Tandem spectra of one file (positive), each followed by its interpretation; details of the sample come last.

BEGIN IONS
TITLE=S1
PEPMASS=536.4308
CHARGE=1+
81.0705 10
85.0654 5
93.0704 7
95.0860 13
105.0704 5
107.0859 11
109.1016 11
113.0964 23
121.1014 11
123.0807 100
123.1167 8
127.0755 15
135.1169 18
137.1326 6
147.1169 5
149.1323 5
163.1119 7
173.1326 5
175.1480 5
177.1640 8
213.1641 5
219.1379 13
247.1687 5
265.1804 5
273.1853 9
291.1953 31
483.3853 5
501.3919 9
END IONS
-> Ion formula C32H58NO5+; adduct and structure open. Estimated probability 0.96. tR 675 s.
Peaks: 483.3853 C32H51O3+ (2 H2O + NH3 lost); 291.1953 C18H27O3+; 273.1853 C18H25O2+; 265.1804 C16H25O3+; 247.1687 C16H23O2+; 219.1379 C14H19O2+; 213.1641 C16H21+; 177.1640 C13H21+; 175.1480 C13H19+; 173.1326 C13H17+; 163.1119 C11H15O+; 149.1323 C11H17+; 137.1326 C10H17+; 135.1169 C10H15+; 127.0755 C7H11O2+; 123.1167 C9H15+; 113.0964 C7H13O+; 109.1016 C8H13+; 107.0859 C8H11+; 105.0704 C8H9+; 95.0860 C7H11+; 93.0704 C7H9+; 85.0654 C5H9O+; 81.0705 C6H9+

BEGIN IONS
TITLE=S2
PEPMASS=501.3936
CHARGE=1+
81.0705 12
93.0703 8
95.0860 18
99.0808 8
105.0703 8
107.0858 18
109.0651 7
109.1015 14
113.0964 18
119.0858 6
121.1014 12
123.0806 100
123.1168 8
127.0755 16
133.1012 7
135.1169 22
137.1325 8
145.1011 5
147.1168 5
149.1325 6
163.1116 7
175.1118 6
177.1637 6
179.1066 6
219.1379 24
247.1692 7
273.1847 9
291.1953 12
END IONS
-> Ion formula C32H53O4+; adduct and structure open. Class: Prenol lipids. Estimated probability 0.99. tR 676 s.
Peaks: 291.1953 C18H27O3+; 273.1847 C18H25O2+; 247.1692 C16H23O2+; 219.1379 C14H19O2+; 179.1066 C11H15O2+; 177.1637 C13H21+; 175.1118 C12H15O+; 163.1116 C11H15O+; 149.1325 C11H17+; 137.1325 C10H17+; 135.1169 C10H15+; 127.0755 C7H11O2+; 123.1168 C9H15+; 119.0858 C9H11+; 113.0964 C7H13O+; 109.1015 C8H13+; 109.0651 C7H9O+; 107.0858 C8H11+; 105.0703 C8H9+; 99.0808 C6H11O+; 95.0860 C7H11+; 93.0703 C7H9+; 81.0705 C6H9+

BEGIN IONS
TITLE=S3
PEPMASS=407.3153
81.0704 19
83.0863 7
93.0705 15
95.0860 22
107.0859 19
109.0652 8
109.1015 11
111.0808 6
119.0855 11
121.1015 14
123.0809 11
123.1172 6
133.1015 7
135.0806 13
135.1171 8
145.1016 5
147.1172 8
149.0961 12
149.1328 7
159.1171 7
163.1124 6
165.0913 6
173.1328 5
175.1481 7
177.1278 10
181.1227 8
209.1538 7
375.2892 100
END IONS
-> Unassigned. tR 679 s.

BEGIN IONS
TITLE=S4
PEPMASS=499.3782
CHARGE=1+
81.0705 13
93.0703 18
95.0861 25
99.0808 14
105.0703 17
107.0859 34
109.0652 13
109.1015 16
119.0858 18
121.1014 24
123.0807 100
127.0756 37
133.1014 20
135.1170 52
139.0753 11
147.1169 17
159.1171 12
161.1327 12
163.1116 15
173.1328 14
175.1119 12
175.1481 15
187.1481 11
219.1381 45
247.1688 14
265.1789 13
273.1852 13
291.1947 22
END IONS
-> Ion formula C32H51O4+; adduct and structure open. Estimated probability 1.00. tR 680 s.
Peaks: 273.1852 C18H25O2+; 247.1688 C16H23O2+; 219.1381 C14H19O2+; 187.1481 C14H19+; 175.1481 C13H19+; 175.1119 C12H15O+; 173.1328 C13H17+; 163.1116 C11H15O+; 161.1327 C12H17+; 159.1171 C12H15+; 139.0753 C8H11O2+; 135.1170 C10H15+; 127.0756 C7H11O2+; 119.0858 C9H11+; 109.1015 C8H13+; 109.0652 C7H9O+; 107.0859 C8H11+; 105.0703 C8H9+; 99.0808 C6H11O+; 95.0861 C7H11+; 93.0703 C7H9+; 81.0705 C6H9+

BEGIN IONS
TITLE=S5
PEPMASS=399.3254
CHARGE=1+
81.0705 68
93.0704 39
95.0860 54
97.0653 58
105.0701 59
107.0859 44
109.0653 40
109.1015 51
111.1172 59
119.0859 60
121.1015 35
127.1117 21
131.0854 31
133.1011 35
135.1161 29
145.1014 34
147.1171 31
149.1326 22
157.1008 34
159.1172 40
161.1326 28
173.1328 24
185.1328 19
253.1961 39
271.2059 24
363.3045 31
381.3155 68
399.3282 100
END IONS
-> Ion formula C27H43O2+; adduct and structure open. Class: Steroids and steroid derivatives. Estimated probability 1.00. tR 682 s.
Candidates for C27H42O2 [M+H]+, with the chance of each: C=C1CCC(O)CC1=CC=C1CCCC2(C)C1CCC2C(C)C=CCC(C)(C)O 28%; C=C1C(=CC=C2CCCC3(C)C2CCC3C(C)C=CC(O)C(C)C)CCCC1O 9%; C=C1CCC(O)CC1=CC=C1CCCC2(C)C1CCC2C(C)(O)CCC=C(C)C 7%; 9,10-seco-5,7,10(19),22-cholestatetraene-1,3-diol, C=C1C(=CC=C2CCCC3(C)C2CCC3C(C)C=CCC(C)C)CC(O)CC1O 4%; none of these 52%
Peaks: 399.3282 C27H43O2+ precursor; 381.3155 C27H41O+ (H2O lost); 363.3045 C27H39+ (2 H2O lost); 271.2059 C19H27O+ (C8H16O lost); 253.1961 C19H25+ (C8H18O2 lost); 185.1328 C14H17+; 173.1328 C13H17+; 161.1326 C12H17+; 159.1172 C12H15+; 157.1008 C12H13+; 149.1326 C11H17+; 135.1161 C10H15+; 127.1117 C8H15O+; 119.0859 C9H11+; 111.1172 C8H15+; 109.1015 C8H13+; 109.0653 C7H9O+; 107.0859 C8H11+; 105.0701 C8H9+; 97.0653 C6H9O+; 95.0860 C7H11+; 93.0704 C7H9+; 81.0705 C6H9+

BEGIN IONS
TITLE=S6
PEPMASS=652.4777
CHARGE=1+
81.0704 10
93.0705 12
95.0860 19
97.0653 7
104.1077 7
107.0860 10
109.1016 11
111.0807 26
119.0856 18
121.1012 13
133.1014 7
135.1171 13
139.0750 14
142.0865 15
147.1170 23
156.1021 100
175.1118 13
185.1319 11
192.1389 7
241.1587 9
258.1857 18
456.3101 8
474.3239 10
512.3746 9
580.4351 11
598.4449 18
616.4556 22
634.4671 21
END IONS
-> Ion formula C37H66NO8+; adduct and structure open. Estimated probability 0.97. tR 683 s.
Peaks: 634.4671 C37H64NO7+ (H2O lost); 598.4449 C34H62O8+•; 580.4351 C37H58NO4+ (H8O4 lost); 258.1857 C17H24NO+; 241.1587 C17H21O+; 192.1389 C12H18NO+; 185.1319 C14H17+; 175.1118 C12H15O+; 156.1021 C8H14NO2+; 142.0865 C7H12NO2+; 139.0750 C8H11O2+; 135.1171 C10H15+; 119.0856 C9H11+; 111.0807 C7H11O+; 109.1016 C8H13+; 107.0860 C8H11+; 104.1077 C5H14NO+; 97.0653 C6H9O+; 95.0860 C7H11+; 93.0705 C7H9+; 81.0704 C6H9+

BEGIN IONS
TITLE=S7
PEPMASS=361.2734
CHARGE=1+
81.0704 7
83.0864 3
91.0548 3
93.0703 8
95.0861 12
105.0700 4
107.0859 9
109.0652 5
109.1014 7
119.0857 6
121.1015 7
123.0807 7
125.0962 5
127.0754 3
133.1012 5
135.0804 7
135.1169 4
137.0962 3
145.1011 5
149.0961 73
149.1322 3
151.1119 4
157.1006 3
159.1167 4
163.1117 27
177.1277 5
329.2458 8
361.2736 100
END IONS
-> Ion formula C23H37O3+; adduct and structure open. Estimated probability 0.99. tR 687 s.
Peaks: 361.2736 C23H37O3+ precursor; 177.1277 C12H17O+ (C11H20O2 lost); 163.1117 C11H15O+ (C12H22O2 lost); 159.1167 C12H15+; 151.1119 C10H15O+; 149.1322 C11H17+; 149.0961 C10H13O+; 137.0962 C9H13O+; 135.1169 C10H15+; 135.0804 C9H11O+; 127.0754 C7H11O2+; 125.0962 C8H13O+; 119.0857 C9H11+; 109.1014 C8H13+; 109.0652 C7H9O+; 107.0859 C8H11+; 105.0700 C8H9+; 95.0861 C7H11+; 93.0703 C7H9+; 91.0548 C7H7+; 81.0704 C6H9+

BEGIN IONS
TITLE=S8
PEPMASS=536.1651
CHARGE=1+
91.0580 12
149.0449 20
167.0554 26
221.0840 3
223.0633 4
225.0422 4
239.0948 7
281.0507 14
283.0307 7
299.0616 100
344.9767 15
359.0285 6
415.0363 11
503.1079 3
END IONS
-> No confident match or formula. tR 690 s.

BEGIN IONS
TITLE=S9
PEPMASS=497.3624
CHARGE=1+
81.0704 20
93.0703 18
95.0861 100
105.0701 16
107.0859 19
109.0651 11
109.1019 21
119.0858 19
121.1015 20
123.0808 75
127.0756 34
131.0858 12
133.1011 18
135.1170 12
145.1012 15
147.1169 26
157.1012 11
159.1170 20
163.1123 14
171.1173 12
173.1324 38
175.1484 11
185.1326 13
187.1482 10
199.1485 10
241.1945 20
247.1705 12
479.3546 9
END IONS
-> Ion formula C32H49O4+; adduct and structure open. Class: Prenol lipids. Estimated probability 1.00. tR 692 s.
Peaks: 241.1945 C18H25+; 199.1485 C15H19+; 187.1482 C14H19+; 185.1326 C14H17+; 175.1484 C13H19+; 173.1324 C13H17+; 171.1173 C13H15+; 163.1123 C11H15O+; 159.1170 C12H15+; 157.1012 C12H13+; 135.1170 C10H15+; 127.0756 C7H11O2+; 119.0858 C9H11+; 109.1019 C8H13+; 109.0651 C7H9O+; 107.0859 C8H11+; 105.0701 C8H9+; 95.0861 C7H11+; 93.0703 C7H9+; 81.0704 C6H9+

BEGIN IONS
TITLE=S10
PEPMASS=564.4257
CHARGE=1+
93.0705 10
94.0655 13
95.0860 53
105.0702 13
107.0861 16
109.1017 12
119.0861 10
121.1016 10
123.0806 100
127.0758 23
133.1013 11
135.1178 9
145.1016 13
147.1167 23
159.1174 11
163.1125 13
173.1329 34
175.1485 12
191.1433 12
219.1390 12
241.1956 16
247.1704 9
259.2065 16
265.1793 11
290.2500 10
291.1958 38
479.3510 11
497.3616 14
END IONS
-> Ion formula C33H58NO6+; adduct and structure open. Estimated probability 0.98. tR 694 s.
Peaks: 497.3616 C32H49O4+ (CH9NO2 lost); 479.3510 C32H47O3+ (CH11NO3 lost); 291.1958 C18H27O3+; 265.1793 C16H25O3+; 259.2065 C18H27O+; 247.1704 C16H23O2+; 241.1956 C18H25+; 219.1390 C14H19O2+; 191.1433 C13H19O+; 175.1485 C13H19+; 173.1329 C13H17+; 163.1125 C11H15O+; 159.1174 C12H15+; 135.1178 C10H15+; 127.0758 C7H11O2+; 119.0861 C9H11+; 109.1017 C8H13+; 107.0861 C8H11+; 105.0702 C8H9+; 95.0860 C7H11+; 93.0705 C7H9+

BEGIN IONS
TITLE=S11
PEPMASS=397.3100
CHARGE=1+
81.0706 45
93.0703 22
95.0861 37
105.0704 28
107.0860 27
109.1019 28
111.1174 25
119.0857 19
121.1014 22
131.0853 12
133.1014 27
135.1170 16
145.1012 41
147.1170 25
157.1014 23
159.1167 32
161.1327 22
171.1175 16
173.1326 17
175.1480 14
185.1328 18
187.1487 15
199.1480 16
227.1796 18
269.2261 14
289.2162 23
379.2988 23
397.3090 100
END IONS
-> Ion formula C27H41O2+; adduct and structure open. Class: Steroids and steroid derivatives. Estimated probability 1.00. tR 694 s.
Candidates for C27H44O4 [M+H-2H2O]+, with the chance of each: 3beta,7alpha-Dihydroxy-5-cholestenoate, CC(CCCC(C)C1CCC2C3C(O)C=C4CC(O)CCC4(C)C3CCC12C)C(=O)O 14%; none of these 86%
Peaks: 397.3090 C27H41O2+ precursor; 379.2988 C27H39O+ (H2O lost); 289.2162 C19H29O2+ (C8H12 lost); 269.2261 C20H29+ (C7H12O2 lost); 227.1796 C17H23+ (C10H18O2 lost); 199.1480 C15H19+ (C12H22O2 lost); 187.1487 C14H19+; 185.1328 C14H17+; 175.1480 C13H19+; 173.1326 C13H17+; 171.1175 C13H15+; 161.1327 C12H17+; 159.1167 C12H15+; 157.1014 C12H13+; 135.1170 C10H15+; 119.0857 C9H11+; 111.1174 C8H15+; 109.1019 C8H13+; 107.0860 C8H11+; 105.0704 C8H9+; 95.0861 C7H11+; 93.0703 C7H9+; 81.0706 C6H9+

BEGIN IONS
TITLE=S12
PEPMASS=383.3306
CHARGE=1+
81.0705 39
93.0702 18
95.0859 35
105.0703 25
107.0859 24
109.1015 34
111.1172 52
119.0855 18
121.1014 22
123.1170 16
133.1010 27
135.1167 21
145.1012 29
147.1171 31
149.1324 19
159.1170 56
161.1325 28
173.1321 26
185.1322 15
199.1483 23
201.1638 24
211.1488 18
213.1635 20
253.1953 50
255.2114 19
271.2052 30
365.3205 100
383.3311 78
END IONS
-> Ion formula C27H43O+; adduct and structure open. Class: Steroids and steroid derivatives. Estimated probability 1.00. tR 702 s.
Candidates, with the chance of each: 7-dehydrodesmosterol, CC(C)=CCCC(C)C1CCC2C3=CC=C4CC(O)CCC4(C)C3CCC21C as [M+H]+ 10%; 7alpha,25-dihydroxycholesterol, CC(CCCC(C)(C)O)C1CCC2C3C(O)C=C4CC(O)CCC4(C)C3CCC12C as [M+H-2H2O]+ 6%; none of these 84%
Peaks: 383.3311 C27H43O+ precursor; 365.3205 C27H41+ (H2O lost); 271.2052 C19H27O+ (C8H16 lost); 255.2114 C19H27+ (C8H16O lost); 253.1953 C19H25+ (C8H18O lost); 213.1635 C16H21+ (C11H22O lost); 211.1488 C16H19+ (C11H24O lost); 201.1638 C15H21+ (C12H22O lost); 199.1483 C15H19+ (C12H24O lost); 185.1322 C14H17+ (C13H26O lost); 173.1321 C13H17+; 161.1325 C12H17+; 159.1170 C12H15+; 149.1324 C11H17+; 135.1167 C10H15+; 123.1170 C9H15+; 119.0855 C9H11+; 111.1172 C8H15+; 109.1015 C8H13+; 107.0859 C8H11+; 105.0703 C8H9+; 95.0859 C7H11+; 93.0702 C7H9+; 81.0705 C6H9+

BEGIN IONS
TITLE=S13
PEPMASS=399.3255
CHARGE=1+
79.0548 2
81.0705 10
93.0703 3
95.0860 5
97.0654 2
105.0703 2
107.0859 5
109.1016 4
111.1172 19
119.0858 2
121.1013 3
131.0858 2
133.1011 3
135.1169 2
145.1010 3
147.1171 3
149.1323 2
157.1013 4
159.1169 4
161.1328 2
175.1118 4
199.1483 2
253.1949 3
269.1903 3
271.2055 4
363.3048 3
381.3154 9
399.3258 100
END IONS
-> Ion formula C27H43O2+; adduct and structure open. Estimated probability 1.00. tR 706 s.
Candidates for C27H46O4 [M+H-2H2O]+, with the chance of each: CC(CCCC(C)(C)O)C1CCC2C3CC(=O)C4(O)CC(O)CCC4(C)C3CCC12C 6%; CC(CCCC(C)(C)O)C1CCC2C3CC(=O)C4C(O)C(O)CCC4(C)C3CCC12C 5%; none of these 89%
Peaks: 399.3258 C27H43O2+ precursor; 381.3154 C27H41O+ (H2O lost); 363.3048 C27H39+ (2 H2O lost); 271.2055 C19H27O+ (C8H16O lost); 269.1903 C19H25O+ (C8H18O lost); 253.1949 C19H25+ (C8H18O2 lost); 199.1483 C15H19+; 175.1118 C12H15O+; 161.1328 C12H17+; 159.1169 C12H15+; 157.1013 C12H13+; 149.1323 C11H17+; 135.1169 C10H15+; 119.0858 C9H11+; 111.1172 C8H15+; 109.1016 C8H13+; 107.0859 C8H11+; 105.0703 C8H9+; 97.0654 C6H9O+; 95.0860 C7H11+; 93.0703 C7H9+; 81.0705 C6H9+; 79.0548 C6H7+

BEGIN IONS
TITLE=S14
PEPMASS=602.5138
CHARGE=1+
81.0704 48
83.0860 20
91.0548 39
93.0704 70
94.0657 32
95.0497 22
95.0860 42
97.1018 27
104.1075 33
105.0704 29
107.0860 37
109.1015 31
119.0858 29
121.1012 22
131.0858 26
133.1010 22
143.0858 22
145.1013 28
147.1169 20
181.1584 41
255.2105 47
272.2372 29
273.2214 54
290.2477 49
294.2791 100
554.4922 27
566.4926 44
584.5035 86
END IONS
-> Best ion formula, uncertain: C38H68NO4+. Estimated probability 0.81. tR 706 s.
Peaks: 584.5035 C38H66NO3+ (H2O lost); 566.4926 C38H64NO2+ (2 H2O lost); 554.4922 C37H64NO2+ (CH4O2 lost); 294.2791 C19H36NO+; 290.2477 C19H32NO+; 273.2214 C19H29O+; 272.2372 C19H30N+; 255.2105 C19H27+; 181.1584 C12H21O+; 143.0858 C11H11+; 119.0858 C9H11+; 109.1015 C8H13+; 107.0860 C8H11+; 105.0704 C8H9+; 104.1075 C5H14NO+; 97.1018 C7H13+; 95.0860 C7H11+; 95.0497 C6H7O+; 94.0657 C6H8N+; 93.0704 C7H9+; 91.0548 C7H7+; 83.0860 C6H11+; 81.0704 C6H9+

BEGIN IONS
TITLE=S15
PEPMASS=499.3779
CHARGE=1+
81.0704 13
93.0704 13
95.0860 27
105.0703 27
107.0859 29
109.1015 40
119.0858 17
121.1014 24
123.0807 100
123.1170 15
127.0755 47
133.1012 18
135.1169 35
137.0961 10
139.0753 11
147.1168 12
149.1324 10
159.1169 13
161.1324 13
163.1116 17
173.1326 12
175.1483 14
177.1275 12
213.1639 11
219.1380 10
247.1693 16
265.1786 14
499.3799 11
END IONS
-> Ion formula C32H51O4+; adduct and structure open. Estimated probability 1.00. tR 707 s.
Peaks: 499.3799 C32H51O4+ precursor; 247.1693 C16H23O2+; 219.1380 C14H19O2+; 213.1639 C16H21+; 177.1275 C12H17O+; 175.1483 C13H19+; 173.1326 C13H17+; 163.1116 C11H15O+; 161.1324 C12H17+; 159.1169 C12H15+; 149.1324 C11H17+; 139.0753 C8H11O2+; 137.0961 C9H13O+; 135.1169 C10H15+; 127.0755 C7H11O2+; 123.1170 C9H15+; 119.0858 C9H11+; 109.1015 C8H13+; 107.0859 C8H11+; 105.0703 C8H9+; 95.0860 C7H11+; 93.0704 C7H9+; 81.0704 C6H9+

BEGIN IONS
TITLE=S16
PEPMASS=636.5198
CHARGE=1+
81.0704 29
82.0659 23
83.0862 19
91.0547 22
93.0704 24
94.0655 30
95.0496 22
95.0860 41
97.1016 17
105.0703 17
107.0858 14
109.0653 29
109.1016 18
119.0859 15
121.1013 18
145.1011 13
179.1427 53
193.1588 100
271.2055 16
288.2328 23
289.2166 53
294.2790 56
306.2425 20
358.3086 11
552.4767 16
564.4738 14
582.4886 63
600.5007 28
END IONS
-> Ion formula C38H70NO6+; adduct and structure open. Estimated probability 0.99. tR 713 s.
Peaks: 600.5007 C38H66NO4+ (2 H2O lost); 582.4886 C38H64NO3+ (3 H2O lost); 564.4738 C35H64O5+•; 552.4767 C37H62NO2+ (CH8O4 lost); 306.2425 C19H32NO2+; 294.2790 C19H36NO+; 289.2166 C19H29O2+; 288.2328 C19H30NO+; 271.2055 C19H27O+; 193.1588 C13H21O+; 179.1427 C12H19O+; 119.0859 C9H11+; 109.1016 C8H13+; 109.0653 C7H9O+; 107.0858 C8H11+; 105.0703 C8H9+; 97.1016 C7H13+; 95.0860 C7H11+; 95.0496 C6H7O+; 94.0655 C6H8N+; 93.0704 C7H9+; 91.0547 C7H7+; 83.0862 C6H11+; 82.0659 C5H8N+; 81.0704 C6H9+

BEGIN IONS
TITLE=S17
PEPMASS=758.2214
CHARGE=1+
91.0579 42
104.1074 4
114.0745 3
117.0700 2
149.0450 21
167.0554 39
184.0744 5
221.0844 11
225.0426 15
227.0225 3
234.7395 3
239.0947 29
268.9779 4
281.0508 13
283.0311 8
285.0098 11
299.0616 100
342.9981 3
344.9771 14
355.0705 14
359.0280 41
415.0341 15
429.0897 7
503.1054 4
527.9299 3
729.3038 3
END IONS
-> No confident match or formula. tR 717 s.

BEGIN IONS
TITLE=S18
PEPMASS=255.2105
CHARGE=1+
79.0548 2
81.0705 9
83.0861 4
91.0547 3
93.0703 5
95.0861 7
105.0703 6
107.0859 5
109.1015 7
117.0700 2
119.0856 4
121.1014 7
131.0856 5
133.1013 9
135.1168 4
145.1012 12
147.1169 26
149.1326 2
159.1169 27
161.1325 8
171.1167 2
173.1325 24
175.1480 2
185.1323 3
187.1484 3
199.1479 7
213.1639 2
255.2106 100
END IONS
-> Ion formula C19H27+; adduct and structure open. Class: Steroids and steroid derivatives. Estimated probability 1.00. tR 719 s.
Peaks: 255.2106 C19H27+ precursor; 213.1639 C16H21+ (C3H6 lost); 199.1479 C15H19+ (C4H8 lost); 187.1484 C14H19+ (C5H8 lost); 185.1323 C14H17+ (C5H10 lost); 175.1480 C13H19+ (C6H8 lost); 173.1325 C13H17+ (C6H10 lost); 171.1167 C13H15+ (C6H12 lost); 161.1325 C12H17+ (C7H10 lost); 159.1169 C12H15+ (C7H12 lost); 149.1326 C11H17+ (C8H10 lost); 135.1168 C10H15+ (C9H12 lost); 119.0856 C9H11+ (C10H16 lost); 117.0700 C9H9+ (C10H18 lost); 109.1015 C8H13+ (C11H14 lost); 107.0859 C8H11+ (C11H16 lost); 105.0703 C8H9+ (C11H18 lost); 95.0861 C7H11+ (C12H16 lost); 93.0703 C7H9+ (C12H18 lost); 91.0547 C7H7+ (C12H20 lost); 83.0861 C6H11+ (C13H16 lost); 81.0705 C6H9+ (C13H18 lost); 79.0548 C6H7+ (C13H20 lost)

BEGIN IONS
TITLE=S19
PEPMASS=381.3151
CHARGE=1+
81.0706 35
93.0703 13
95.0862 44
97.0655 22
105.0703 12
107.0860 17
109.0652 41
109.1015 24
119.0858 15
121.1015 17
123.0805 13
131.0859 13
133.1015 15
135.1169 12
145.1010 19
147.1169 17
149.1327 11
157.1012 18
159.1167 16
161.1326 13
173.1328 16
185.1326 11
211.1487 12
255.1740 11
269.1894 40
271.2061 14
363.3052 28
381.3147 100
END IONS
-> Ion formula C27H41O+; adduct and structure open. Class: Steroids and steroid derivatives. Estimated probability 0.97. tR 724 s.
Peaks: 381.3147 C27H41O+ precursor; 363.3052 C27H39+ (H2O lost); 271.2061 C19H27O+ (C8H14 lost); 269.1894 C19H25O+ (C8H16 lost); 255.1740 C18H23O+ (C9H18 lost); 211.1487 C16H19+ (C11H22O lost); 185.1326 C14H17+ (C13H24O lost); 173.1328 C13H17+; 161.1326 C12H17+; 159.1167 C12H15+; 157.1012 C12H13+; 149.1327 C11H17+; 135.1169 C10H15+; 119.0858 C9H11+; 109.1015 C8H13+; 109.0652 C7H9O+; 107.0860 C8H11+; 105.0703 C8H9+; 97.0655 C6H9O+; 95.0862 C7H11+; 93.0703 C7H9+; 81.0706 C6H9+

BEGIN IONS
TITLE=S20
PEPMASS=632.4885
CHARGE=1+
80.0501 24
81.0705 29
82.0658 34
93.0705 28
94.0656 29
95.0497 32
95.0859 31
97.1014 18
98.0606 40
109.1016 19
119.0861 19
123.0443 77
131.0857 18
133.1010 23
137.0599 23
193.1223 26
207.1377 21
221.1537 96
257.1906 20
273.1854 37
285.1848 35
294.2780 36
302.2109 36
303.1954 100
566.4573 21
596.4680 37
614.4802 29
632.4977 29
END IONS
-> Ion formula C38H66NO6+; adduct and structure open. Estimated probability 0.97. tR 725 s.
Peaks: 614.4802 C38H64NO5+ (H2O lost); 596.4680 C38H62NO4+ (2 H2O lost); 566.4573 C37H60NO3+ (CH6O3 lost); 303.1954 C19H27O3+; 302.2109 C19H28NO2+; 285.1848 C19H25O2+; 273.1854 C18H25O2+; 257.1906 C18H25O+; 221.1537 C14H21O2+; 207.1377 C13H19O2+; 193.1223 C12H17O2+; 137.0599 C8H9O2+; 123.0443 C7H7O2+; 119.0861 C9H11+; 109.1016 C8H13+; 98.0606 C5H8NO+; 97.1014 C7H13+; 95.0859 C7H11+; 95.0497 C6H7O+; 94.0656 C6H8N+; 93.0705 C7H9+; 82.0658 C5H8N+; 81.0705 C6H9+; 80.0501 C5H6N+

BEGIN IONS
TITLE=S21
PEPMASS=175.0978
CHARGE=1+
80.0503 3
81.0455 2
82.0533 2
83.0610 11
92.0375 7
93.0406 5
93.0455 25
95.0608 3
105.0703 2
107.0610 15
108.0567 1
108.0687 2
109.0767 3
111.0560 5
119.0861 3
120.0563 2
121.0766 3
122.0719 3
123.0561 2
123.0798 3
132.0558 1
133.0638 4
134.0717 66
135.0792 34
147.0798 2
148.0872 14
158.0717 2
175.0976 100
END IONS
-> Ion formula C9H11N4+; adduct and structure open. Estimated probability 0.97. tR 732 s.
Peaks: 175.0976 C9H11N4+ precursor; 148.0872 C8H10N3+ (HCN lost); 135.0792 C7H9N3+•; 134.0717 C7H8N3+ (C2H3N lost); 122.0719 C6H8N3+ (C3H3N lost); 109.0767 C6H9N2+ (C3H2N2 lost); 107.0610 C6H7N2+ (C3H4N2 lost); 95.0608 C5H7N2+ (C4H4N2 lost); 93.0455 C5H5N2+ (C4H6N2 lost); 83.0610 C4H7N2+ (C5H4N2 lost); 80.0503 C5H6N+ (C4H5N3 lost)

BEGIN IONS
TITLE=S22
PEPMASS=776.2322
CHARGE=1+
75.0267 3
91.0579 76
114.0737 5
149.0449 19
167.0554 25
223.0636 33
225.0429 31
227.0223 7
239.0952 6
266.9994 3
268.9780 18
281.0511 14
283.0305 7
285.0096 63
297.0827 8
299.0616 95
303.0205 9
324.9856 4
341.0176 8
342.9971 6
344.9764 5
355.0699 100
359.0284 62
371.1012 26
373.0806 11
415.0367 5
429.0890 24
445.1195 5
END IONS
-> Unassigned. tR 741 s.

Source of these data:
Source given for the study: environmental samples
MS platform: Q Exactive
Material: seawater dissolved organic matter
Extract: PPL solid-phase extraction
Setting: sea foam
Study: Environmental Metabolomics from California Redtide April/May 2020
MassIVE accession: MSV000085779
